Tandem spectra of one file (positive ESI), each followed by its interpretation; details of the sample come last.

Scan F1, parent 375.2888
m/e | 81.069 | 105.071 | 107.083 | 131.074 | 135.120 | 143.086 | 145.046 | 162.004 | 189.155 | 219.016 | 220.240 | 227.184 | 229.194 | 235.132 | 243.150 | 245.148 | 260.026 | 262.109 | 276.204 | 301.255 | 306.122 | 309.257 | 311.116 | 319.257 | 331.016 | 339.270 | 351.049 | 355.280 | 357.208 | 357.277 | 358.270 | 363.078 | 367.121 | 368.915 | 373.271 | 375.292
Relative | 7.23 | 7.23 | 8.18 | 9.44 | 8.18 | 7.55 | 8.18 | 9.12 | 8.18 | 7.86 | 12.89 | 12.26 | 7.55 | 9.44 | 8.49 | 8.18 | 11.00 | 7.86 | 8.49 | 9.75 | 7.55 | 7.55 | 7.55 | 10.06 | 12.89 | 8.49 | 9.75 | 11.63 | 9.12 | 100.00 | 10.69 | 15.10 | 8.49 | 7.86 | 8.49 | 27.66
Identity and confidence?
Ion formula C24H39O3+; adduct and structure open. It comes off at 4.9 min.
Assigned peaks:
  375.292: C24H39O3+ (precursor)
  357.277: C24H37O2+ loss of H2O
  339.270: C24H35O+ loss of 2 H2O
  309.257: C23H33+ loss of CH6O3
  301.255: C21H33O+ loss of C3H6O2
  235.132: C14H19O3+ loss of C10H20
  229.194: C17H25+ loss of C7H14O3
  143.086: C11H11+
  105.071: C8H9+
  81.069: C6H9+

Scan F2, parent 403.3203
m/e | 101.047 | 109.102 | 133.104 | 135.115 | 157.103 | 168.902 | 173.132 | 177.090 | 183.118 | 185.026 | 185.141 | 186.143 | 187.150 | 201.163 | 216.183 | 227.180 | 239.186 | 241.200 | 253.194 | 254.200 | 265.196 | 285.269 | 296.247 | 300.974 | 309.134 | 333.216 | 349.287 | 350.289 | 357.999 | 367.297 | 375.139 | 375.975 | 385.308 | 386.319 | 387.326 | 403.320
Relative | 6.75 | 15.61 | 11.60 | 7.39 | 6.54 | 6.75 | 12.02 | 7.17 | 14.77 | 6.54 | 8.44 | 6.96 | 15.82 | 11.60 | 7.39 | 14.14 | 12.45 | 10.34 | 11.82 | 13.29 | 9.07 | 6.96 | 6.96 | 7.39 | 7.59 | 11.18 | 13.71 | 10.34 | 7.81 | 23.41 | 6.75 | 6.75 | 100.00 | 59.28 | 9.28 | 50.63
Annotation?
Ion formula C26H43O3+; adduct and structure open. It comes off at 4.5 min.
Assigned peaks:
  403.320: C26H43O3+ (precursor)
  385.308: C26H41O2+ loss of H2O
  349.287: C26H37+ loss of 3 H2O
  227.180: C17H23+ loss of C9H20O3
  201.163: C15H21+
  187.150: C14H19+
  183.118: C14H15+
  173.132: C13H17+
  109.102: C8H13+
Structure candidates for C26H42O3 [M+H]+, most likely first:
  CC(CCCC(C)(C)O)C1CCC2C(C=CC3=CC(O)CC(O)C3)=CCCC21C, p=7%
  CC(CCCC(C)(C)O)C1CCC2C(=CC=C3CC(O)C4OC4C3)CCCC21C, p=4%
  something else, p=89%

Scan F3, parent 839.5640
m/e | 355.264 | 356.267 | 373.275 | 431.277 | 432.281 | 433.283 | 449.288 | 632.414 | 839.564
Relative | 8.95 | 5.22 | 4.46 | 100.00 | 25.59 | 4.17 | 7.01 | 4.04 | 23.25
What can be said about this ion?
Ion formula C48H80NaO10+; adduct and structure open. Class: Steroids and steroid derivatives. It comes off at 4.5 min.

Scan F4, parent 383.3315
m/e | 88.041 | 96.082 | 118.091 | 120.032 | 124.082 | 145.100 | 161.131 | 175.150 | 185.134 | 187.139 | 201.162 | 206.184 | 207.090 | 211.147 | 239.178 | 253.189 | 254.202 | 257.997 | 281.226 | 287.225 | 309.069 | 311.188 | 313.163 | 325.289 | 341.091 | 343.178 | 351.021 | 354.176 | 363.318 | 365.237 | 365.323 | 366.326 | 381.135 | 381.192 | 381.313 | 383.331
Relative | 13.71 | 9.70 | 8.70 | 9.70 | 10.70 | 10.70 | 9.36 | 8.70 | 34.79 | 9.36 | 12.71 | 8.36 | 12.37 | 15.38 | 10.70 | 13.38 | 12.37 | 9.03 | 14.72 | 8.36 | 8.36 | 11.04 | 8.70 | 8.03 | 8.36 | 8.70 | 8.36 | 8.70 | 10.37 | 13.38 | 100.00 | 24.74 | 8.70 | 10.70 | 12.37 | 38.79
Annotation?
Ion formula C27H43O+; adduct and structure open. It comes off at 4.6 min.
Assigned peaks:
  383.331: C27H43O+ (precursor)
  365.323: C27H41+ loss of H2O
  325.289: C24H37+ loss of C3H6O
  281.226: C21H29+ loss of C6H14O
  239.178: C18H23+ loss of C9H20O
  211.147: C16H19+ loss of C11H24O
  185.134: C14H17+ loss of C13H26O
  161.131: C12H17+
Structure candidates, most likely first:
  cholesta-5,7-dien-3beta,25-diol, CC(CCCC(C)(C)O)C1CCC2C3=CC=C4CC(O)CCC4(C)C3CCC21C as [M+H-H2O]+, p=22%
  CC(C)CCCC(C)C1CCC2C3=CC=C4CC(O)CCC4(C)C3=CCC21C as [M+H]+, p=5%
  cholesta-5,7-dien-3beta,24S-diol, CC(C)C(O)CCC(C)C1CCC2C3=CC=C4CC(O)CCC4(C)C3CCC21C as [M+H-H2O]+, p=4%
  something else, p=69%

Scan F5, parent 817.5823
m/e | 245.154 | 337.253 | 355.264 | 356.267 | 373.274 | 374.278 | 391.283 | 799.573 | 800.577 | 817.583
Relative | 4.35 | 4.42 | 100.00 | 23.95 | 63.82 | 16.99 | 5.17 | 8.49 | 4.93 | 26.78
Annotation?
Ion formula C48H81O10+; adduct and structure open. It comes off at 4.5 min.
Assigned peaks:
  817.583: C48H81O10+ (precursor)
  799.573: C48H79O9+ loss of H2O
  391.283: C24H39O4+
  373.274: C24H37O3+
  355.264: C24H35O2+
  337.253: C24H33O+
  245.154: C16H21O2+
Structure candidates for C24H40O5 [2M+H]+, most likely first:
  cholic acid, CC(CCC(=O)O)C1CCC2C3C(O)CC4CC(O)CCC4(C)C3CC(O)C12C, p=30%
  something else, p=70%

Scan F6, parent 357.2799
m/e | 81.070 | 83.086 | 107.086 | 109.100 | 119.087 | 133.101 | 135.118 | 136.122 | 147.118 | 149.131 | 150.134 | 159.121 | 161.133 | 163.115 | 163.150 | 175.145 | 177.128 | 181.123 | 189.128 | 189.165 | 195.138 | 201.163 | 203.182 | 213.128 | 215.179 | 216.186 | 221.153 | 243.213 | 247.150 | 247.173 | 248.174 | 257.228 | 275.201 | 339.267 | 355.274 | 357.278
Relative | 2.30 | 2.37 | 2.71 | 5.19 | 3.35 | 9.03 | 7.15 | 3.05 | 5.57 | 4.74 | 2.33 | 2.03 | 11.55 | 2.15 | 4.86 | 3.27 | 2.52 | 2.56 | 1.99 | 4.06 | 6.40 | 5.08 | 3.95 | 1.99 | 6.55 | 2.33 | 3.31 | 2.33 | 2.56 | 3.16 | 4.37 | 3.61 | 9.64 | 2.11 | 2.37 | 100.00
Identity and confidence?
Ion formula C24H37O2+; adduct and structure open. It comes off at 4.4 min.
Assigned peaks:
  339.267: C24H35O+ loss of H2O
  275.201: C18H27O2+ loss of C6H10
  257.228: C19H29+ loss of C5H8O2
  243.213: C18H27+ loss of C6H10O2
  221.153: C14H21O2+ loss of C10H16
  215.179: C16H23+ loss of C8H14O2
  213.128: C15H17O+ loss of C9H20O
  201.163: C15H21+ loss of C9H16O2
  195.138: C12H19O2+ loss of C12H18
  189.165: C14H21+ loss of C10H16O2
  189.128: C13H17O+ loss of C11H20O
  181.123: C11H17O2+ loss of C13H20
  177.128: C12H17O+ loss of C12H20O
  161.133: C12H17+ loss of C12H20O2
  147.118: C11H15+
  133.101: C10H13+
  109.100: C8H13+
  107.086: C8H11+
  83.086: C6H11+
  81.070: C6H9+

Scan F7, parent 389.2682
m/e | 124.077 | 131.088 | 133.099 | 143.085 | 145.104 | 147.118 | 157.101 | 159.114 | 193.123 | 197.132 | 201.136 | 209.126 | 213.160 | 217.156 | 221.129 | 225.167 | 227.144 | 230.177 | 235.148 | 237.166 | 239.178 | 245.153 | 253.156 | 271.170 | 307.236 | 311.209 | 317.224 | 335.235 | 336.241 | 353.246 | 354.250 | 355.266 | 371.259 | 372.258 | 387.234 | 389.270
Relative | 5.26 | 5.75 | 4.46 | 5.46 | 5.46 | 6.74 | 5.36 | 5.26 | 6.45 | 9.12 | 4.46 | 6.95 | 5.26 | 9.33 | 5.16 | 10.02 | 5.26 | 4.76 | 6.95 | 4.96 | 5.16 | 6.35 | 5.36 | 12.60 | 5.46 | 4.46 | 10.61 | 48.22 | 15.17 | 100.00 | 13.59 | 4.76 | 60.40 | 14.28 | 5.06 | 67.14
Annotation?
Ion formula C24H37O4+; adduct and structure open. It comes off at 4.2 min.
Assigned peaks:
  389.270: C24H37O4+ (precursor)
  371.259: C24H35O3+ loss of H2O
  353.246: C24H33O2+ loss of 2 H2O
  335.235: C24H31O+ loss of 3 H2O
  271.170: C18H23O2+ loss of C6H14O2
  245.153: C16H21O2+ loss of C8H16O2
  239.178: C18H23+ loss of C6H14O4
  227.144: C16H19O+ loss of C8H18O3
  197.132: C15H17+ loss of C9H20O4
  193.123: C12H17O2+ loss of C12H20O2
  157.101: C12H13+
  147.118: C11H15+
  143.085: C11H11+

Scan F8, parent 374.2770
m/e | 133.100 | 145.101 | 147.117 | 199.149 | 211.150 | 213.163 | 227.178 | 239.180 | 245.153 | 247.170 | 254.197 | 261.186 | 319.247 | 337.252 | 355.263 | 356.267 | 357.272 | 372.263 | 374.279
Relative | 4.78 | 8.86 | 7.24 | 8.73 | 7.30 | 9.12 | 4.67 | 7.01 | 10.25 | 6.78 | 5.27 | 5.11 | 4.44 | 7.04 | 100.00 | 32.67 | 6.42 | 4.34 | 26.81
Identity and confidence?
Not annotated. It comes off at 4.5 min.

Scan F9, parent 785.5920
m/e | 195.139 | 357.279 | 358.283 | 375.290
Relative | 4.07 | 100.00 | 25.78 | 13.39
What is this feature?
Ion formula C48H81O8+; adduct and structure open. Class: Steroids and steroid derivatives. It comes off at 5.2 min.
Assigned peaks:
  375.290: C24H39O3+
  357.279: C24H37O2+
  195.139: C12H19O2+

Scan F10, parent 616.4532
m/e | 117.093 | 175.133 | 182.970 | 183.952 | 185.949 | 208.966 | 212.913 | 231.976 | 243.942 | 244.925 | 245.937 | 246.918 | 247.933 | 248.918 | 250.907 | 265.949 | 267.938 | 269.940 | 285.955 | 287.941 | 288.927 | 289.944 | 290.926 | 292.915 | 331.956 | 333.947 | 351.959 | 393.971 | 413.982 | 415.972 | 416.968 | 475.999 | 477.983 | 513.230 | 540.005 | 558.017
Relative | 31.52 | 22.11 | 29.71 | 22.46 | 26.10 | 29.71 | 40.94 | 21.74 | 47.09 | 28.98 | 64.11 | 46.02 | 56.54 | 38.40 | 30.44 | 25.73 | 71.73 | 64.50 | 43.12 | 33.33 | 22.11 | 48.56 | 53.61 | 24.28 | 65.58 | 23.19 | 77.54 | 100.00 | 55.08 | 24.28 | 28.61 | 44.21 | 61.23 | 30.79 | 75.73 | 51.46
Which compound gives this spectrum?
No annotation. It comes off at 4.9 min.

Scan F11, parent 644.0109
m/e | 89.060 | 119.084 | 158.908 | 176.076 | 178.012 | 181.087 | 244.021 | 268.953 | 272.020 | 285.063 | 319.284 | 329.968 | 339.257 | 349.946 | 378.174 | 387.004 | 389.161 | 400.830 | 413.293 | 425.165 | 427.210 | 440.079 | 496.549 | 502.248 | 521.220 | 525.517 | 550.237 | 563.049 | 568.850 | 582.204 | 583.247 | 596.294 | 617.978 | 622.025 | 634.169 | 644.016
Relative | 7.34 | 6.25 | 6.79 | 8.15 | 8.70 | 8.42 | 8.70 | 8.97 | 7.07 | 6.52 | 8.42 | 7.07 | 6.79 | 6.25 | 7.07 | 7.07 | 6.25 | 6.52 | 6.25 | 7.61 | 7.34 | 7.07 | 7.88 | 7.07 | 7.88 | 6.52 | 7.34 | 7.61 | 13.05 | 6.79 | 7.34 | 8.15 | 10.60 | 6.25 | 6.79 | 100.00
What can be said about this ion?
Not annotated. It comes off at 4.7 min.

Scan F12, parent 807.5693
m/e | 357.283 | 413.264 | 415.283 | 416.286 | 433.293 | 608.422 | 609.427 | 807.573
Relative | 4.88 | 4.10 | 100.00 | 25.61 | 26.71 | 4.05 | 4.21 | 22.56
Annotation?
Ion formula C48H80NaO8+; adduct and structure open. Class: Steroids and steroid derivatives. It comes off at 5.3 min.
Assigned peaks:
  807.573: C48H80NaO8+ (precursor)
  413.264: C24H38NaO4+

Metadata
Species: Homo sapiens
Acquired on: impact
This injection: method: C18 reverse phase, ESI positive, Maxis Impact HD; extract: ethanol-water (9:1); material: feces; clinical group: healthy; time: day 18
Data set: Malawi Legume Study
Keywords: Stool, metabolomics
